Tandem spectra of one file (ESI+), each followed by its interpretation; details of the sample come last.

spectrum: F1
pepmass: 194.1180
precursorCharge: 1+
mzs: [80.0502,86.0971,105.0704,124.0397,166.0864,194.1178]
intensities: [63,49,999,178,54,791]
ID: The ion is C11H16NO2+. Confidence 1.00. Retention 1.7 min.
Fragment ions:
  80.0502: C5H6N+
  86.0971: C5H12N+
  105.0704: C8H9+
  124.0397: C6H6NO2+
  166.0864: C9H12NO2+
  194.1178: C11H16NO2+ precursor

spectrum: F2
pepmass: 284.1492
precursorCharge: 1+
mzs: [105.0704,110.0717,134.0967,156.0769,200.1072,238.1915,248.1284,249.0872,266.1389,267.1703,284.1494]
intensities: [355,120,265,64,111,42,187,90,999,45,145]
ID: C14H22NO5+; most likely C14H21NO5 as [M+H]+. No structure assigned. Confidence 0.99. Retention 1.7 min.
Fragment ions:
  105.0704: C8H9+
  134.0967: C9H12N+
  200.1072: C13H14NO+
  248.1284: C14H18NO3+
  266.1389: C14H20NO4+
  284.1494: C14H22NO5+ precursor

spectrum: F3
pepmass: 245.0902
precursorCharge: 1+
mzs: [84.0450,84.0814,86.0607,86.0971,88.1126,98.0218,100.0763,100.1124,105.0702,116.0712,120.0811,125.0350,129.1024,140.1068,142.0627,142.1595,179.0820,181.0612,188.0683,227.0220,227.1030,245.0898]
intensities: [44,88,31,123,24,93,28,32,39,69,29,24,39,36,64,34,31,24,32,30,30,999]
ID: C11H14N2NaO3+; most likely C11H14N2O3 as [M+Na]+. No structure assigned. Class: Carboxylic acids and derivatives. Confidence 0.94. Retention 1.8 min.
Candidates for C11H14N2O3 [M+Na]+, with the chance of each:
  Glycyl-phenylalanine, NCC(=O)NC(Cc1ccccc1)C(=O)O 19%
  none of these 81%
Fragment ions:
  84.0450: C4H6NO+
  84.0814: C5H10N+
  86.0607: C4H8NO+
  86.0971: C5H12N+
  98.0218: C2H5NNaO2+
  100.0763: C5H10NO+
  105.0702: C8H9+
  116.0712: C5H10NO2+
  120.0811: C8H10N+
  125.0350: C5H5N2O2+
  140.1068: C8H14NO+
  142.0627: C8H9NNa+
  179.0820: C9H11N2O2+
  181.0612: C8H9N2O3+
  188.0683: C9H11NNaO2+
  245.0898: C11H14N2NaO3+ precursor

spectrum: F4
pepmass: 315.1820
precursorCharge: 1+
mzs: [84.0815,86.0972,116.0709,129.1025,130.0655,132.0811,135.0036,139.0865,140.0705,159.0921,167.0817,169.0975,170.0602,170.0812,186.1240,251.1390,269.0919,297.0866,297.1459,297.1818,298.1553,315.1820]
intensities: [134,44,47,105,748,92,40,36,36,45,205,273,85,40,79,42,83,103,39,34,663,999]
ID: C17H23N4O2+; most likely C17H22N4O2 as [M+H]+. No structure assigned. Confidence 0.74. Retention 1.6 min.
Fragment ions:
  84.0815: C5H10N+
  86.0972: C5H12N+
  116.0709: C5H10NO2+
  129.1025: C6H13N2O+
  130.0655: C9H8N+
  132.0811: C9H10N+
  139.0865: C7H11N2O+
  140.0705: C7H10NO2+
  159.0921: C10H11N2+
  167.0817: C8H11N2O2+
  169.0975: C8H13N2O2+
  170.0602: C11H8NO+
  186.1240: C8H16N3O2+
  298.1553: C17H20N3O2+
  315.1820: C17H23N4O2+ precursor

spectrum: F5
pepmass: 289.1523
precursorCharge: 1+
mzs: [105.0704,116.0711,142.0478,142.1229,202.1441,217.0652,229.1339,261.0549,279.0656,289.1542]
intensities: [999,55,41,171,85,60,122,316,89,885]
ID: The ion is C14H22N2NaO3+. Another ion of the same compound would help confirm this. Confidence 0.91. Retention 1.8 min.
Fragment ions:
  105.0704: C8H9+
  116.0711: C5H10NO2+
  142.0478: C4H9NNaO3+
  142.1229: C8H16NO+
  202.1441: C10H20NO3+
  229.1339: C14H17N2O+
  289.1542: C14H22N2NaO3+ precursor

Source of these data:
Organism or sample type: Mus musculus
Instrument: Q Exactive
Preparation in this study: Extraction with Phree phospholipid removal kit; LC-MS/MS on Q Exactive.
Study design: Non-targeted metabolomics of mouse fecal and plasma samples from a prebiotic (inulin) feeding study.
Treatment: inulin prebiotic
Extract: Phree phospholipid removal kit
Material: feces
Study: Plasma and Fecal Samples
